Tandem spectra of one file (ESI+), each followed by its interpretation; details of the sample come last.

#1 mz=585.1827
114.0508 (5)
132.0631 (15)
293.0951 (100) <C10H17N2O8+>
294.1007 (12)
Annotation?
Composition C20H33N4O16+; not identified further. Likely class: Carboxylic acids and derivatives. Confidence 0.98. RT 133 s.

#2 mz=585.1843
114.0552 (9) <C5H8NO2+>
132.0658 (17) <C5H10NO3+>
293.0945 (100)
294.0877 (12)
What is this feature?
Composition C20H33N4O16+; not identified further. Likely class: Carboxylic acids and derivatives. Confidence 0.98. RT 170 s.

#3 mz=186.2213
97.0394 (6)
103.0733 (4)
128.1481 (7)
130.1588 (100) <C8H20N+>
131.1576 (10)
186.2194 (32) <C12H28N+ precursor>
Identity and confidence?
Composition C12H28N+; not identified further. Likely class: Organonitrogen compounds. Confidence 0.92. RT 439 s.

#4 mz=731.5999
71.0729 (2)
98.9787 (6)
104.1031 (7)
124.9984 (9)
135.1237 (2)
139.0853 (2) <C7H11N2O+>
184.0743 (19) <C12H10NO+>
258.0302 (2)
323.9987 (3)
328.9492 (2)
332.2161 (2)
345.9982 (6)
350.2410 (2) <C17H37NO4P+>
354.9243 (3)
356.9476 (2)
363.2053 (2)
382.9101 (3)
405.9182 (2)
442.9678 (2)
551.2537 (2)
580.7901 (3)
606.0294 (2)
624.9952 (2)
641.9413 (2)
642.3340 (2)
646.9863 (3)
669.0019 (11)
670.0026 (3)
690.9700 (2)
703.6122 (2) <C40H84N2O5P+>
712.9947 (13)
713.5706 (4)
725.8297 (2)
729.5977 (4)
729.9587 (2)
731.5970 (100) <C41H84N2O6P+ precursor>
What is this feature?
[M+H]+ of SM 36:1;O2, C41H83N2O6P (rule-based lipid annotation). Sum composition; the individual chains are not resolved. RT 518 s.

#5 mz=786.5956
98.9797 (1)
104.1108 (1)
105.1145 (1)
116.0604 (1)
124.9978 (6)
184.0744 (7) <C12H10NO+>
346.0238 (1)
524.3896 (1)
649.5329 (1)
677.1297 (1)
690.9909 (1)
719.1464 (1)
782.2213 (1)
786.5995 (100) <C44H85NO8P+ precursor>
Best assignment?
phosphatidylcholine; PC 36:2; C44H84NO8P; [M+H]+. Only the total of carbons and double bonds is known. RT 523 s.

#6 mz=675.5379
86.0863 (2)
98.9802 (4)
104.1099 (6)
109.1287 (1)
124.9975 (17) <C4HN2O3+>
184.0728 (13) <C5H15NO4P+>
185.0823 (1)
288.2391 (1)
304.1286 (2) <C13H23NO5P+>
346.0215 (2)
360.1610 (2)
385.1281 (2)
506.2677 (2)
518.3542 (1) <C27H53NO6P+>
522.3376 (1)
523.2411 (1)
541.3341 (1)
550.0491 (1)
567.4586 (1)
600.6694 (2)
631.0214 (1)
656.4029 (1)
656.8859 (1)
657.5249 (4) <C37H74N2O5P+>
658.5455 (3)
661.7768 (1)
671.8703 (1)
672.0419 (1)
672.5508 (1)
673.0401 (1)
675.5367 (100) <C37H76N2O6P+ precursor>
Best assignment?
Fragments are those of a sphingomyelin. Mass fits SM 32:1;O2, C37H75N2O6P, as [M+H]+. Sum composition; the individual chains are not resolved. RT 542 s.

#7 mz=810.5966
86.0874 (2)
98.9716 (2)
104.1040 (7)
124.9997 (25) <C2H6O4P+>
126.0049 (2)
184.0741 (31) <C12H10NO+>
185.0751 (2)
468.3053 (1) <C22H47NO7P+>
524.3696 (1) <C26H55NO7P+>
807.1112 (1)
810.5983 (100) <C46H85NO8P+ precursor>
What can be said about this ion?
[M+H]+ of PC 38:4, C46H84NO8P. Confidence 0.95. RT 547 s.

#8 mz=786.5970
98.9794 (1)
104.1059 (2) <C5H14NO+>
125.0001 (9) <C2H6O4P+>
126.9947 (1)
184.0780 (9)
185.0869 (1)
786.5995 (100) <C44H85NO8P+ precursor>
Annotation?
Composition C44H85NO8P+; not identified further. Likely class: Glycerophospholipids. Confidence 1.00. RT 560 s.

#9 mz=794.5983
98.9804 (5)
104.1036 (4)
105.0648 (5)
125.0034 (4)
126.0451 (5)
161.0968 (3)
184.0724 (12) <C5H15NO4P+>
262.2401 (4)
342.0501 (2)
390.3208 (6)
440.7034 (2)
455.2782 (5) <C24H42NO5P+•>
496.2359 (2)
519.3996 (5)
563.2614 (4)
566.2012 (3)
578.5036 (6)
612.3555 (5)
652.5123 (3)
654.8300 (3)
655.5668 (23) <C43H75O4+>
726.5135 (3)
726.9736 (3)
734.3557 (4)
737.4286 (3)
754.5378 (2)
758.5839 (2) <C46H81NO5P+>
761.5750 (4)
779.5239 (3)
780.5763 (3)
782.5174 (4)
786.5443 (2)
788.5799 (4)
794.6090 (100) <C46H85NO7P+ precursor>
What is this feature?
[M+H]+ of PC O-38:5, C46H84NO7P (rule-based lipid annotation). RT 574 s.

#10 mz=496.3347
98.9812 (23)
104.1052 (20)
124.9994 (93) <C2H6O4P+>
184.0735 (24)
313.2576 (5)
478.3343 (16)
479.3266 (10)
494.3103 (5)
496.3367 (100) <C24H51NO7P+ precursor>
What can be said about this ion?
Composition C24H51NO7P+; not identified further. Likely class: Glycerophospholipids. Confidence 0.98. RT 575 s.

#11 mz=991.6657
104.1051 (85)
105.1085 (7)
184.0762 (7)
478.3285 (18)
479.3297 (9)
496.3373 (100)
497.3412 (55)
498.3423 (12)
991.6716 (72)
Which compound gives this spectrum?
Composition C48H101N2O14P2+; not identified further. Likely class: Glycerophospholipids. Confidence 0.98. RT 587 s.

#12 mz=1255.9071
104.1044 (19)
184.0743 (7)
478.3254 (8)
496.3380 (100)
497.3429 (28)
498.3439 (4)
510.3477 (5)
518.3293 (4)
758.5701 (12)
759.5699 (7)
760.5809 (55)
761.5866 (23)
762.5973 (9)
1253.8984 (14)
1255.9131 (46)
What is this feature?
No annotation. RT 589 s.

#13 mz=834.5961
98.9773 (5)
104.1027 (19)
119.0774 (5)
125.0001 (15) <C2H6O4P+>
157.1150 (6)
177.1966 (5)
184.0722 (16) <C5H15NO4P+>
290.2206 (4) <C19H30O2+•>
323.8587 (2)
346.0130 (5)
367.3286 (6)
401.2809 (4)
419.7298 (3)
465.2315 (6)
544.3554 (4) <C32H51NO4P+>
559.4387 (5)
575.5082 (17)
575.6541 (5)
576.4950 (13) <C36H66NO4+>
577.4932 (12)
578.4940 (3)
579.5369 (4) <C40H69NO+•>
588.3047 (6)
602.3391 (3)
657.7562 (3)
681.5862 (3)
720.1392 (7)
753.5917 (3)
760.5466 (3)
775.5569 (6) <C46H80O7P+>
780.5313 (7)
811.7827 (5)
811.9689 (6)
817.4186 (3)
831.3645 (3)
834.6011 (100) <C48H85NO8P+ precursor>
What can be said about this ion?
Fragments are those of a phosphatidylcholine. Mass fits PC 40:6, C48H84NO8P, as [M+H]+. Only the total of carbons and double bonds is known. RT 603 s.

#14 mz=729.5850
86.0897 (2)
104.1105 (6)
106.1060 (1)
124.9963 (20) <C4HN2O3+>
125.9942 (1) <CH5NO4P+>
184.0730 (28) <C5H15NO4P+>
262.2353 (2) <C14H32NO3+>
263.2242 (2)
307.2961 (1) <C21H39O+>
308.2992 (1)
337.2766 (6)
339.2890 (2)
347.1358 (1)
361.2878 (2) <C27H37+>
362.2588 (1)
387.1786 (1)
392.2782 (3)
538.1127 (2)
547.3407 (2)
561.3055 (1)
573.6166 (1)
586.5185 (2) <C38H68NO3+>
587.5278 (4)
589.5620 (4)
590.5315 (3)
611.1242 (1)
667.5051 (1)
703.5506 (1)
711.5690 (2)
713.6003 (1)
714.5817 (2)
726.5313 (3)
727.5756 (11)
729.5865 (100) <C41H82N2O6P+ precursor>
Best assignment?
Fragments are those of a sphingomyelin. Mass fits SM 36:2;O2, C41H81N2O6P, as [M+H]+. Sum composition; the individual chains are not resolved. RT 612 s.

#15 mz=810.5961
86.0901 (2)
98.9816 (7)
104.1048 (6)
124.9993 (21) <C2H6O4P+>
184.0759 (31) <C12H10NO+>
185.0813 (3)
810.6014 (100) <C46H85NO8P+ precursor>
What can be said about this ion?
[M+H]+ of PC 38:4, C46H84NO8P. Confidence 0.97. RT 617 s.

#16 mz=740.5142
124.9952 (6)
313.2624 (5)
599.4998 (100) <C39H67O4+>
600.5026 (39)
601.5080 (25)
602.5290 (6)
740.5244 (8) <C41H75NO8P+ precursor>
Identity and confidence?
phosphatidylethanolamine; PE 36:4; C41H74NO8P; [M+H]+. RT 622 s.

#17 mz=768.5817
86.0928 (1)
95.0786 (1)
98.9766 (3)
104.1053 (1) <C5H14NO+>
125.0017 (6)
132.0842 (1)
184.0736 (7)
339.2763 (2)
342.0691 (1)
406.2931 (1) <C24H40NO4+>
479.9223 (1)
482.3600 (1) <C24H53NO6P+>
517.2896 (1)
600.2953 (1)
621.5615 (1) <C43H73O2+>
625.5170 (5)
625.6743 (2)
626.5156 (4)
627.5427 (3) <C38H76O4P+>
628.5873 (1)
629.5882 (3) <C42H77O3+>
630.5222 (1)
633.2308 (1)
679.4450 (1)
691.6609 (1)
723.5317 (2) <C42H76O7P+>
725.5350 (1) <C41H76NO7P+•>
731.6490 (1)
735.5715 (1)
750.4765 (1)
753.5727 (1)
764.5452 (1)
765.5758 (2)
766.5426 (5)
766.8649 (1)
768.5858 (100) <C44H83NO7P+ precursor>
Which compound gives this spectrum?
Level 3: PC O-36:4 | C44H82NO7P | [M+H]+. RT 632 s.

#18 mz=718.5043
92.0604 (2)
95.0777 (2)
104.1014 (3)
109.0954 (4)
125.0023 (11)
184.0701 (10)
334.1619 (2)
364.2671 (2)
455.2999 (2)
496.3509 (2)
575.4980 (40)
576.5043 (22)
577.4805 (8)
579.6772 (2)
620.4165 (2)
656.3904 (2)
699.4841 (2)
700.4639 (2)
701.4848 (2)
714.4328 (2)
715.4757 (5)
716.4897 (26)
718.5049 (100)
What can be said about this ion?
Not annotated. RT 637 s.

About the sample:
Species: Homo sapiens
Instrument: micrOTOF-Q II
Study design: Metabolomics and lipidomics of cells infected with SARS-CoV-2 to find biomarkers of the inflammatory condition.
Method: HPLC-MS, micrOTOF-Q II
Data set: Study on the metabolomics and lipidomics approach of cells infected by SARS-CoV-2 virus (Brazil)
